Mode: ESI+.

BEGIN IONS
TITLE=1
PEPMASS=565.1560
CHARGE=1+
177.054 9
271.061 5 C15H11O5+
283.059 30 C16H11O5+
284.066 11
291.036 5
295.058 7 C17H11O5+
309.074 7 C18H13O5+
313.072 67 C17H13O6+
314.076 9
323.092 6 C19H15O5+
337.069 20 C19H13O6+
349.069 5
367.089 6
379.079 5
397.069 5
397.102 11
415.104 23
416.107 6
433.112 100 C21H21O10+
434.117 31
435.138 5
565.159 81 precursor
END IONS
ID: [M+H]+ of C26H28O14; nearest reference O=c1c(-c2ccc(O)cc2)coc2c(C3OC(CO)C(O)C(OC4OCC(O)C(O)C4O)C3O)c(O)cc(O)c12, or a close isomer. The spectrum does not separate it from Isovitexin 2''-O-arabinoside (O=c1cc(-c2ccc(O)cc2)oc2cc(O)c(C3OC(CO)C(O)C(O)C3OC3OCC(O)C(O)C3O)c(O)c12). (Phenylpropanoids and polyketides > Isoflavonoids). RT 2.1 min.

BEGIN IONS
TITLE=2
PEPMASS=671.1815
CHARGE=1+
79.052 5
107.079 4
157.069 5
167.097 4
183.146 4
233.040 4
271.083 5 C12H15O7+
285.023 9 C11H9O9+
287.015 4
299.730 4
300.019 7
301.027 12
317.044 4
332.050 25
333.055 11
347.077 100 C17H15O8+
348.075 31
352.116 5
378.193 4
479.135 7
508.153 4
668.362 4
END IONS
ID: Likely formula C29H34O18 ([M+H]+, ion C29H35O18+). Likely class: Flavonoids. (p = 0.98). RT 2.2 min.

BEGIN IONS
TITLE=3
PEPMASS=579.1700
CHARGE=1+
87.044 13 C4H7O2+
177.124 12
178.086 14
183.040 15
193.066 13 C14H9O+
202.097 13
207.011 13
229.069 13 C10H13O6+
230.982 14
235.185 22
271.059 100 C15H11O5+
272.058 20
291.027 16
309.076 16 C18H13O5+
313.069 20 C17H13O6+
353.099 16 C20H17O6+
392.104 13
397.098 13 C14H21O13+
415.096 27
433.112 44 C21H21O10+
434.124 20
579.170 45 precursor
END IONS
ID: Ion formula C27H31O14+; adduct and structure open. (p = 0.95). RT 2.2 min.

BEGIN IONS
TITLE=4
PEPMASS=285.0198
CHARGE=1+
92.050 4 C6H6N+ (piece *c1ccc(N)cc1)
93.054 1
96.038 1
108.044 19 C6H6NO+
109.047 3
130.017 5 C4H5ClN3+ (piece *Nc1ccc(Cl)nn1)
156.011 100 C6H6NO2S+ (piece *S(=O)(=O)c1ccc(N)cc1)
157.014 7
158.003 1
219.049 1
285.021 27 precursor
END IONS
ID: Best structure, with high confidence: Sulfachloropyridazine, Nc1ccc(S(=O)(=O)Nc2ccc(Cl)nn2)cc1 (C10H9ClN4O2S, [M+H]+). Likely class: Benzene and substituted derivatives. (p = 0.91). RT 2.2 min.
Candidates for C10H9ClN4O2S [M+H]+, with the chance of each: 0.91 Sulfachloropyridazine, Nc1ccc(S(=O)(=O)Nc2ccc(Cl)nn2)cc1; 0.04 Sulfaclozine, Nc1ccc(S(=O)(=O)Nc2cncc(Cl)n2)cc1; 0.05 not listed

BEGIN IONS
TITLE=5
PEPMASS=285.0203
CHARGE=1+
92.047 4
96.045 2
108.044 27 C6H6NO+
109.042 2
130.014 3
155.977 1
156.011 100 C6H6NO2S+ (piece *S(=O)(=O)c1ccc(N)cc1)
157.013 8
158.007 4
285.020 33 precursor
END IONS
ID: Best structure, with high confidence: Sulfachloropyridazine, Nc1ccc(S(=O)(=O)Nc2ccc(Cl)nn2)cc1 (C10H9ClN4O2S, [M+H]+). Likely class: Benzene and substituted derivatives. (p = 0.91). RT 2.2 min.
Candidates for C10H9ClN4O2S [M+H]+, with the chance of each: 0.91 Sulfachloropyridazine, Nc1ccc(S(=O)(=O)Nc2ccc(Cl)nn2)cc1; 0.04 Sulfaclozine, Nc1ccc(S(=O)(=O)Nc2cncc(Cl)n2)cc1; 0.05 not listed

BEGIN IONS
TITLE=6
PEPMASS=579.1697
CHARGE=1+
119.052 5
233.058 5 C16H9O2+
259.059 5 C14H11O5+
271.059 100 C15H11O5+
271.143 4
283.058 13 C16H11O5+
284.064 7
286.051 4
295.062 5 C17H11O5+
313.061 12
313.088 7 C14H17O8+
337.070 7 C19H13O6+
373.094 4
387.044 5
415.098 6 C21H19O9+
415.115 7 C25H19O6+
433.111 45 C21H21O10+
434.102 9
452.190 5
471.059 5
576.227 5
579.176 25 precursor
END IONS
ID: Likely formula C27H30O14 ([M+H]+, ion C27H31O14+). (p = 0.95). RT 2.2 min.

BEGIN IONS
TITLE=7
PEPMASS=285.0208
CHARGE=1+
84.044 2
92.053 6
108.043 19 C6H6NO+
130.014 6
132.012 1
156.010 100 C6H6NO2S+ (piece *S(=O)(=O)c1ccc(N)cc1)
157.010 4
157.973 1
158.003 4
159.008 2
195.050 2
199.007 2
213.083 2
285.018 38 precursor
END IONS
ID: Best structure, with high confidence: Sulfachloropyridazine, Nc1ccc(S(=O)(=O)Nc2ccc(Cl)nn2)cc1 (C10H9ClN4O2S, [M+H]+). Likely class: Benzene and substituted derivatives. (p = 0.90). RT 2.3 min.
Candidates for C10H9ClN4O2S [M+H]+, with the chance of each: 0.90 Sulfachloropyridazine, Nc1ccc(S(=O)(=O)Nc2ccc(Cl)nn2)cc1; 0.04 Sulfaclozine, Nc1ccc(S(=O)(=O)Nc2cncc(Cl)n2)cc1; 0.06 not listed

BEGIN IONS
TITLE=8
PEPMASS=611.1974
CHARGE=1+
85.027 13 C4H5O2+
129.053 16 C6H9O3+
147.065 10 C6H11O4+
153.018 10 C7H5O4+
177.055 10 C10H9O3+
195.030 9
286.045 4
301.069 43
302.073 5
303.086 100 C16H15O6+
304.090 19
345.101 6 C11H21O12+
369.100 5 C13H21O12+
413.120 6 C22H21O8+
414.130 4
431.133 7 C22H23O9+
449.140 6 C22H25O10+
463.123 25
464.130 6
465.138 18 C22H25O11+
466.141 8
609.183 7
END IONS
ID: Tentative: Hesperidin (C28H34O15, [M+H]+), COc1ccc(C2CC(=O)c3c(O)cc(OC4OC(COC5OC(C)C(O)C(O)C5O)C(O)C(O)C4O)cc3O2)cc1O, or a close isomer. The isomer Neohesperidin (COc1ccc(C2CC(=O)c3c(O)cc(OC4OC(CO)C(O)C(O)C4OC4OC(C)C(O)C(O)C4O)cc3O2)cc1O) fits about as well. Compound class: Flavonoids. RT 2.3 min.

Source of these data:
Species: Citrus sinensis
Acquired on: maXis 4G
Study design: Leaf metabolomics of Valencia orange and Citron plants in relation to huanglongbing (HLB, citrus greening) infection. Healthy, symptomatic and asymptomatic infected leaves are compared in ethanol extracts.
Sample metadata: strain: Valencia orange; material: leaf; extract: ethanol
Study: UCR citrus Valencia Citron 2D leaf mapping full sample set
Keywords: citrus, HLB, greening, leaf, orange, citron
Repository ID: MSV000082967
